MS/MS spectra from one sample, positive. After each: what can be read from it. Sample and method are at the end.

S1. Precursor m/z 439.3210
95.086(7) C7H11+
109.101(10) C8H13+
149.133(4) C11H17+
151.148(5) C11H19+
195.138(7) C12H19O2+
243.139(5) C16H19O2+
297.186(20) C20H25O2+
327.196(6) C21H27O3+
353.248(100) C24H33O2+ (C5H10O lost)
439.322(51) C29H43O3+ (precursor)
Ion formula C29H43O3+; adduct and structure open. Elutes at 11.2 min.

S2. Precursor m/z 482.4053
85.101(11) C6H13+
89.060(64)
133.086(30)
177.113(11)
210.185(96) C13H24NO+
242.212(100) C14H28NO2+
283.176(12) C12H27O7+
418.332(11)
450.358(17)
465.380(13) C25H53O7+ (NH3 lost)
Ion formula C25H56NO7+; adduct and structure open. Class: Organooxygen compounds. Elutes at 11.2 min.

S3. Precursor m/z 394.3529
85.101(17) C6H13+
89.060(100)
97.101(3)
107.070(9) C4H11O3+
133.086(44)
151.097(7) C6H15O4+
177.113(10)
195.123(40) C8H19O5+
271.263(4)
377.327(38) C21H45O5+ (NH3 lost)
Ion C21H48NO5+, likely [M+NH4]+ of C21H44O5; structure open. Class: Organooxygen compounds. Elutes at 11.2 min.
Ranked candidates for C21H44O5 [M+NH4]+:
- 2-[2-[2-(2-tridecoxyethoxy)ethoxy]ethoxy]ethanol, CCCCCCCCCCCCCOCCOCCOCCOCCO, p=0.13
- 2-[2-[2-(2-tridecan-7-yloxyethoxy)ethoxy]ethoxy]ethanol, CCCCCCC(CCCCCC)OCCOCCOCCOCCO, p=0.06
- CCCCCCCCCCCC(C)OCCOCCOCCOCCO (in silico), p=0.04
- not listed, p=0.77

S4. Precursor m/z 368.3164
95.086(5) C7H11+
109.101(11) C8H13+
111.117(3)
137.096(3)
154.123(61) C9H16NO+
186.149(100) C10H20NO2+
186.184(2)
Ion C22H42NO3+, likely [M+H]+ of C22H41NO3; structure open. Elutes at 11.1 min.

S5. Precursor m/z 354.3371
81.070(64) C6H9+
83.086(72) C6H11+
85.101(30) C6H13+
95.086(69) C7H11+
97.101(100) C7H13+
109.102(32) C8H13+
111.117(48) C8H15+
125.133(22) C9H17+
319.300(36) C22H39O+ (H2O + NH3 lost)
354.338(35) C22H44NO2+ (precursor)
Ion formula C22H44NO2+; adduct and structure open. Elutes at 11.2 min.

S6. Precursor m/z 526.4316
83.086(11) C6H11+
85.101(19) C6H13+
89.060(100)
95.086(10) C7H11+
97.101(12) C7H13+
107.086(12) C8H11+
109.101(17) C8H13+
123.117(10) C9H15+
133.086(59)
177.113(17)
Ion C27H60NO8+, likely [M+NH4]+ of C27H56O8; structure open. Class: Organooxygen compounds. Elutes at 11.2 min.
Ranked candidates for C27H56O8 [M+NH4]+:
- CCCCCCCCCCCCCOCCOCCOCCOCCOCCOCCOCCO, p=0.11
- CC(C)CCCCCCCCCCOCCOCCOCCOCCOCCOCCOCCO, p=0.05
- not listed, p=0.84

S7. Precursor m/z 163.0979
81.045(29) C4H5N2+ (C4H6N2 lost)
82.053(26)
95.061(10) C5H7N2+ (C3H4N2 lost)
97.076(11) C5H9N2+ (C3H2N2 lost)
121.076(2)
122.071(100) C6H8N3+ (C2H3N lost)
123.079(22) C6H9N3+•
136.087(39) C7H10N3+ (HCN lost)
140.082(17)
163.098(76) C8H11N4+ (precursor)
Ion formula C8H11N4+; adduct and structure open. Elutes at 11.2 min.

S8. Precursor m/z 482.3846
81.070(5) C6H9+
89.060(5)
95.086(6) C7H11+
109.101(4) C8H13+
121.101(3)
163.149(6) C12H19+
210.186(84) C13H24NO+
242.212(100) C14H28NO2+
418.333(8) C26H44NO3+ (C2H8O2 lost)
450.359(19) C27H48NO4+ (CH4O lost)
Ion formula C28H52NO5+; adduct and structure open. Elutes at 11.2 min.

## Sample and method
Source given for the study: environmental samples
Instrument: Q Exactive
Method: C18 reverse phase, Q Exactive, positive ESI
Extract: solid phase extraction (PPL), methanol
Material: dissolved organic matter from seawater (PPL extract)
Dataset: Lab ETNP 2017 and 2018
